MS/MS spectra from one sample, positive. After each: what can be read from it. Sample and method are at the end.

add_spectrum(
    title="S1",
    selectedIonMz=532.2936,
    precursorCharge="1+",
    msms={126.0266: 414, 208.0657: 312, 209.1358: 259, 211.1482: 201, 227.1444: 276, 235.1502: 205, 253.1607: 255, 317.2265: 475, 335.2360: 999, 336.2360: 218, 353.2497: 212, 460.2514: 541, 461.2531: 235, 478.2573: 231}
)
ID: Likely formula C26H45NO8S ([M+H]+, ion C26H46NO8S+). Class: Steroids and steroid derivatives. Elutes at 3.5 min.
Chance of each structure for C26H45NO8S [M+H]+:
  CC(CCC(=O)NCCS(=O)(=O)O)C1CCC2(O)C3C(O)CC4CC(O)CC(O)C4(C)C3CCC12C (0.04)
  CC(CCC(=O)NCCS(=O)(=O)O)C1CCC2C3C(O)C(O)C4CC(O)CCC4(C)C3CC(O)C12C (in silico) (0.03)
  CC(CCC(=O)NCCS(=O)(=O)O)C1CCC2C3C(O)CC4CC(O)CC(O)C4(C)C3CC(O)C12C (in silico) (0.03)
  none of these (0.90)
Peak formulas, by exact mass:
  m/z 460.2514 C26H38NO4S+ loss of H8O4
  m/z 335.2360 C24H31O+ loss of C2H15NO7S
  m/z 235.1502 C15H23S+
  m/z 211.1482 C16H19+
  m/z 209.1358 C13H21S+

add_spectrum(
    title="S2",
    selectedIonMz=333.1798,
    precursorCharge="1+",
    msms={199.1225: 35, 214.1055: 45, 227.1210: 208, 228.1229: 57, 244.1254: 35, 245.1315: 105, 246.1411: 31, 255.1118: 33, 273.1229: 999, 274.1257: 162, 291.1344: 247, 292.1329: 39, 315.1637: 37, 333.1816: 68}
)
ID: Likely formula C18H24N2O4 ([M+H]+, ion C18H25N2O4+). Elutes at 3.9 min.
Peak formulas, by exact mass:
  m/z 333.1816 C18H25N2O4+ (precursor)
  m/z 291.1344 C15H19N2O4+ loss of C3H6
  m/z 273.1229 C15H17N2O3+ loss of C3H8O
  m/z 214.1055 C10H16NO4+ loss of C8H9N

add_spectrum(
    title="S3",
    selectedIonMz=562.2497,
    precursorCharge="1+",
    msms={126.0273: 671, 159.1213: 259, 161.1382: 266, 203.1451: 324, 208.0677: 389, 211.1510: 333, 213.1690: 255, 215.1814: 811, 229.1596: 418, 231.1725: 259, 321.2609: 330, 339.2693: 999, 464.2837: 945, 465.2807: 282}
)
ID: Likely formula C26H45NO9S2 ([M+H-H2O]+, ion C26H44NO8S2+). Class: Steroids and steroid derivatives. Elutes at 4.0 min.
Chance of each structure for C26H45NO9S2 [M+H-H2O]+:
  Taurochenodeoxycholic acid 3-sulfate, CC(CCC(=O)NCCS(=O)(=O)O)C1CCC2C3C(O)CC4CC(OS(=O)(=O)O)CCC4(C)C3CCC12C (0.30)
  Taurochenodeoxycholic acid 7-sulfate, CC(CCC(=O)NCCS(=O)(=O)O)C1CCC2C3C(OS(=O)(=O)O)CC4CC(O)CCC4(C)C3CCC12C (0.04)
  none of these (0.66)
Peak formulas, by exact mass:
  m/z 465.2807 C26H41O7+ loss of H3NOS2
  m/z 464.2837 C26H42NO4S+ loss of H2O4S
  m/z 231.1725 C16H23O+
  m/z 215.1814 C13H27S+
  m/z 211.1510 C13H23S+
  m/z 203.1451 C11H23OS+
  m/z 159.1213 C9H19S+

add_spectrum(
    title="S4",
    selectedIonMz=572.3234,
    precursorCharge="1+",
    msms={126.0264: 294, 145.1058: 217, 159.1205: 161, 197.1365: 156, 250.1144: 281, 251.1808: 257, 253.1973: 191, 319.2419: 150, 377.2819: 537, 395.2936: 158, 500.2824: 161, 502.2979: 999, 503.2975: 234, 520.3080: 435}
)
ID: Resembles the [M+H]+ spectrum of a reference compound (CC(CCC(O)C(C)C(=O)NCCS(=O)(=O)O)C1CCC2C3C(O)CC4CC(O)CCC4(C)C3CC(O)C12C, m/z 574.3408); the precursor differs by -H2. Formula C29H49NO8S, [M+H]+. The formula is firmer than the structure. Elutes at 4.1 min.
Peak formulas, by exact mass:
  m/z 503.2975 C29H43O7+ loss of H7NOS
  m/z 500.2824 C29H42NO4S+ loss of H8O4
  m/z 377.2819 C27H37O+ loss of C2H13NO7S
  m/z 319.2419 C21H35S+
  m/z 253.1973 C16H29S+
  m/z 159.1205 C9H19S+
  m/z 145.1058 C8H17S+

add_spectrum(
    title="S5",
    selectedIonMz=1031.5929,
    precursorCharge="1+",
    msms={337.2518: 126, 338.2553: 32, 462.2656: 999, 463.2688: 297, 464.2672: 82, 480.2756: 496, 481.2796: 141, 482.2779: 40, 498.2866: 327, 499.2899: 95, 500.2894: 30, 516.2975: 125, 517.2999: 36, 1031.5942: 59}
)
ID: Ion formula C52H91N2O14S2+; adduct and structure open. Class: Steroids and steroid derivatives. Elutes at 4.2 min.

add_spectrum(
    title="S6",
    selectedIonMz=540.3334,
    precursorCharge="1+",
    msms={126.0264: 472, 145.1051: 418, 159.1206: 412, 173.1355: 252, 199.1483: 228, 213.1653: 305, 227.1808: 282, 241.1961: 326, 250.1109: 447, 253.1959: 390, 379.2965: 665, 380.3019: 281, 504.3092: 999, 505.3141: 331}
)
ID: Ion formula C29H50NO6S+; adduct and structure open. Class: Steroids and steroid derivatives. Elutes at 4.2 min.
Peak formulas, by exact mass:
  m/z 504.3092 C29H46NO4S+ loss of 2 H2O
  m/z 379.2965 C27H39O+ loss of C2H11NO5S
  m/z 250.1109 C10H20NO4S+
  m/z 199.1483 C15H19+
  m/z 173.1355 C10H21S+
  m/z 159.1206 C9H19S+
  m/z 145.1051 C8H17S+

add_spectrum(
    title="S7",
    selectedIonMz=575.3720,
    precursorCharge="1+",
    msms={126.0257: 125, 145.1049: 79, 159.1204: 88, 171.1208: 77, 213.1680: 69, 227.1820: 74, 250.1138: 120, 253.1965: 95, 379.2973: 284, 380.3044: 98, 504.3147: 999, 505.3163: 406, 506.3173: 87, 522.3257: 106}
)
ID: Likely formula C29H51NO7S ([M+NH4]+, ion C29H55N2O7S+). Class: Steroids and steroid derivatives. Elutes at 4.6 min.
Chance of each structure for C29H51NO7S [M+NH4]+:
  CC(CCCC(C)C1CCC2C3C(O)CC4CC(O)CCC4(C)C3CC(O)C12C)C(=O)NCCS(=O)(=O)O (0.47)
  none of these (0.53)
Peak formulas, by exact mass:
  m/z 522.3257 C29H48NO5S+ loss of 2 H2O + NH3
  m/z 504.3147 C29H46NO4S+ loss of H9NO3
  m/z 227.1820 C14H27S+
  m/z 213.1680 C13H25S+
  m/z 171.1208 C10H19S+
  m/z 159.1204 C9H19S+
  m/z 145.1049 C8H17S+

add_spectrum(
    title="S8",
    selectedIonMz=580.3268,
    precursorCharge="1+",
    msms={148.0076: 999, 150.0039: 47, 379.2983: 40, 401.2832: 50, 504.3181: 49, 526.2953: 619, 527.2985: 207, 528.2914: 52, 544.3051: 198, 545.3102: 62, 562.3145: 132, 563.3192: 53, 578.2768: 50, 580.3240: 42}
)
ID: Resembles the [M+Na]+ spectrum of (((3a,7a,14a)-3,7,14-trihydroxy-24-oxocholan-24-yl)amino)ethanesulfonic acid (CC(CCC(=O)NCCS(=O)(=O)O)C1CCC2(O)C3C(O)CC4CC(O)CCC4(C)C3CCC12C, m/z 538.2809); the precursor differs by +C3H6. Ion C29H51NNaO7S+, neutral C29H51NO7S. Treat the relationship as a lead only. Elutes at 4.8 min.
Peak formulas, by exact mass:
  m/z 580.3240 C29H51NNaO7S+ (precursor)
  m/z 562.3145 C29H49NNaO6S+ loss of H2O
  m/z 528.2914 C25H47NNaO7S+ loss of C4H4
  m/z 150.0039 C3H4NO6+
  m/z 148.0076 C4H6NO3S+

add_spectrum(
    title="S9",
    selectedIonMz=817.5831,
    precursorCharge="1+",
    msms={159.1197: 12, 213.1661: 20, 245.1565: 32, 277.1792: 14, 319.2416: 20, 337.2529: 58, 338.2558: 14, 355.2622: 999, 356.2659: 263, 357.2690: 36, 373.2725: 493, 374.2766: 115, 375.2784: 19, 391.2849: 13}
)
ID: Ion formula C48H81O10+; adduct and structure open. Class: Steroids and steroid derivatives. Elutes at 5.0 min.
Peak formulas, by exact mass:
  m/z 373.2725 C24H37O3+
  m/z 355.2622 C24H35O2+
  m/z 337.2529 C24H33O+

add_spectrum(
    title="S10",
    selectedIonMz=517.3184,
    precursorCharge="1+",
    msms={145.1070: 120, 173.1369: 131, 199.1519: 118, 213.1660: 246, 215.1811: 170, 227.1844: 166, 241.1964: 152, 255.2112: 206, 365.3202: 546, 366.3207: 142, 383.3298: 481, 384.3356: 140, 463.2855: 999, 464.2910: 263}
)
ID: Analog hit: a known compound | CC(CCCC(C)(O)COS(=O)(=O)O)C1CCC2C3C(O)CC4CC(O)CCC4(C)C3CC(O)C12C | [M+H]+ | delta -15.9949 | -O. Likely C27H48O7S, observed as [M+H]+. The link is tentative. Elutes at 5.1 min.
Peak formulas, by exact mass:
  m/z 463.2855 C27H43O4S+ loss of 3 H2O
  m/z 365.3202 C24H45S+ loss of C3H4O7
  m/z 255.2112 C19H27+
  m/z 227.1844 C14H27S+
  m/z 213.1660 C13H25S+
  m/z 199.1519 C12H23S+
  m/z 173.1369 C10H21S+

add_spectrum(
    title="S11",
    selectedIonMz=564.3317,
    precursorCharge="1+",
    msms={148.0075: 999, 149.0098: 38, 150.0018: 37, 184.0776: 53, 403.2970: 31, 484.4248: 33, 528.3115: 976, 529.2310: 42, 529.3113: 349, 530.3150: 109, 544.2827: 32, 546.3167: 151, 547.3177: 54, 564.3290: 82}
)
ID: Likely formula C29H51NO6S ([M+Na]+, ion C29H51NNaO6S+). Class: Steroids and steroid derivatives. Elutes at 5.2 min.
Chance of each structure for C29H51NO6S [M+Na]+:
  3alpha,7alpha-dihydroxy-5beta-cholestan-26-oyl taurine, CC(CCCC(C)C1CCC2C3C(O)CC4CC(O)CCC4(C)C3CCC12C)C(=O)NCCS(=O)(=O)O (0.30)
  CC(CCCCCC(=O)NCCS(=O)(=O)O)C1CCC2C3CCC4CC(O)CCC4(C)C3CC(O)C12C (in silico) (0.03)
  none of these (0.67)
Peak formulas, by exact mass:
  m/z 564.3290 C29H51NNaO6S+ (precursor)
  m/z 546.3167 C29H49NNaO5S+ loss of H2O
  m/z 148.0075 C4H6NO3S+

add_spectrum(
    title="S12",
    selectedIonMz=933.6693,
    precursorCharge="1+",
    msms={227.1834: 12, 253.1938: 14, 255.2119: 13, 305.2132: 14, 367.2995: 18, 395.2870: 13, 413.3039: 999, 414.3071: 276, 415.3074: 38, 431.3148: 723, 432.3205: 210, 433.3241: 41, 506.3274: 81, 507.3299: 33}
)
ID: Ion formula C54H93O12+; adduct and structure open. Class: Steroids and steroid derivatives. Elutes at 5.2 min.
Chance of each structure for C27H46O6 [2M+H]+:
  CC(CCC(O)C(C)C(=O)O)C1CCC2C3C(O)CC4CC(O)CCC4(C)C3CC(O)C12C (0.30)
  CC(CCCC(C)(O)C(=O)O)C1CCC2C3C(O)CC4CC(O)CCC4(C)C3CC(O)C12C (0.08)
  CC(CCCC(CO)C(=O)O)C1CCC2C3C(O)CC4CC(O)CCC4(C)C3CC(O)C12C (0.06)
  CC(CCCC(C)C1C(O)CC2C3C(O)CC4CC(O)CCC4(C)C3CC(O)C21C)C(=O)O (0.04)
  none of these (0.52)
Peak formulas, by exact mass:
  m/z 431.3148 C27H43O4+
  m/z 413.3039 C27H41O3+

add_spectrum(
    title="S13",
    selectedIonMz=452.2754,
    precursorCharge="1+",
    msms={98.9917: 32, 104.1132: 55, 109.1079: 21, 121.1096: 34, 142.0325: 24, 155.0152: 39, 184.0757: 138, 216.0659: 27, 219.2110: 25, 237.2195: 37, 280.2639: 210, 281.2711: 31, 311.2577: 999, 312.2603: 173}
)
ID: Ion formula C21H43NO7P+; adduct and structure open. Class: Glycerophospholipids. Elutes at 5.5 min.
Peak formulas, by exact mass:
  m/z 311.2577 C19H35O3+ loss of C2H8NO4P
  m/z 280.2639 C18H34NO+ loss of C3H9O6P

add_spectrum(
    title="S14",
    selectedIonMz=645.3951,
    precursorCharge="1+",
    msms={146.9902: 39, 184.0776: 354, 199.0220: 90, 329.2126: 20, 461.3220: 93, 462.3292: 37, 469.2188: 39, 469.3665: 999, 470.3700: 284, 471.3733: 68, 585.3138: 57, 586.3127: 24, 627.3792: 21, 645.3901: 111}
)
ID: Likely formula C35H58O9 ([M+Na]+, ion C35H58NaO9+). Elutes at 6.7 min.

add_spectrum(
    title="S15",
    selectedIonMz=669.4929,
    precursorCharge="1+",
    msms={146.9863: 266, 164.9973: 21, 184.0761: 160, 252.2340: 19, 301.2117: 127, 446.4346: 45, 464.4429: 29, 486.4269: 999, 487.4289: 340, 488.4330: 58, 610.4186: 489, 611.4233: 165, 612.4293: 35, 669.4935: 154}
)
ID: Likely formula C35H71N2O6P ([M+Na]+, ion C35H71N2NaO6P+). Class: Sphingolipids. Elutes at 7.5 min.
Peak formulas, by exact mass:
  m/z 669.4935 C35H71N2NaO6P+ (precursor)
  m/z 610.4186 C32H62NNaO6P+ loss of C3H9N

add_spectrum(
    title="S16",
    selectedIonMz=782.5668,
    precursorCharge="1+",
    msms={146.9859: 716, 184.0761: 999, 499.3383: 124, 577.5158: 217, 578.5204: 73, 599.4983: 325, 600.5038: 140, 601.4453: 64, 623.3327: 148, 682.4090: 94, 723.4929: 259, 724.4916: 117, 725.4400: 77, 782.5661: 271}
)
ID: Ion formula C42H82NNaO8P+; adduct and structure open. Class: Glycerophospholipids. Elutes at 7.5 min.
Peak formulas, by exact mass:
  m/z 782.5661 C42H82NNaO8P+ (precursor)
  m/z 724.4916 C38H72NNaO8P+ loss of C4H10
  m/z 723.4929 C39H73NaO8P+ loss of C3H9N
  m/z 499.3383 C24H52O8P+

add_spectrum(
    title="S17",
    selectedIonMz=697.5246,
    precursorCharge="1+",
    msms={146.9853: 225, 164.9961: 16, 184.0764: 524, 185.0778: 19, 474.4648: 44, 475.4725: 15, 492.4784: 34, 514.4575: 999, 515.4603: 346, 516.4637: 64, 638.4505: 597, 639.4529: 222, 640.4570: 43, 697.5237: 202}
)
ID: Likely formula C37H75N2O6P ([M+Na]+, ion C37H75N2NaO6P+). Class: Sphingolipids. Elutes at 8.0 min.
Peak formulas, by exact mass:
  m/z 697.5237 C37H75N2NaO6P+ (precursor)
  m/z 638.4505 C34H66NNaO6P+ loss of C3H9N
  m/z 146.9853 C4H4O4P+

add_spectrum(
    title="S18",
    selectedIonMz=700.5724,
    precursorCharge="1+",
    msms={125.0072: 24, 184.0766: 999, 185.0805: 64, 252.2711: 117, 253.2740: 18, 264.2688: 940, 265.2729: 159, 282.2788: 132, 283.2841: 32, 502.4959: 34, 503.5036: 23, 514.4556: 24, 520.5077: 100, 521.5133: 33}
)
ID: Fragments are those of a hexosylceramide. Mass fits HexCer 18:1;O2/16:0, C40H77NO8, as [M+H]+. Elutes at 8.7 min.
Peak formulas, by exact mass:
  m/z 520.5077 C34H66NO2+ loss of C6H12O6
  m/z 282.2788 C18H36NO+
  m/z 264.2688 C18H34N+

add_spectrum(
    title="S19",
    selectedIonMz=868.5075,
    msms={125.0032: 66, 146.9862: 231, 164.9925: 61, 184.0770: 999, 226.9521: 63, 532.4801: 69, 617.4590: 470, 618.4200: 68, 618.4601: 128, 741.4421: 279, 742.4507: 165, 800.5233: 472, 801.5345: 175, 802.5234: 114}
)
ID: Unassigned. Elutes at 8.9 min.

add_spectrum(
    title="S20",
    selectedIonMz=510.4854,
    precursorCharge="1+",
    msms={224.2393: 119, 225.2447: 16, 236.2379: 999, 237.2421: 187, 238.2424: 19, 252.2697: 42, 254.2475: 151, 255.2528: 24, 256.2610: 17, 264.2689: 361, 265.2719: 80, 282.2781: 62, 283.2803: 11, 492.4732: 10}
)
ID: Level 3: Cer 32:1;O2 | C32H63NO3 | [M+H]+. Elutes at 8.9 min.
Peak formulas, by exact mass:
  m/z 282.2781 C18H36NO+
  m/z 264.2689 C18H34N+
  m/z 254.2475 C16H32NO+
  m/z 252.2697 C17H34N+
  m/z 236.2379 C16H30N+

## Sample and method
Source given for the study: animalia
Mass spectrometer: maXis
Preparation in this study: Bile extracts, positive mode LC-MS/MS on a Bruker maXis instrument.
Material: bile
Method: positive mode LC-MS/MS, maXis
Dataset: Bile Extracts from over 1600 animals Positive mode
Tags: Bile Acids, Animals, Bile Salts
MassIVE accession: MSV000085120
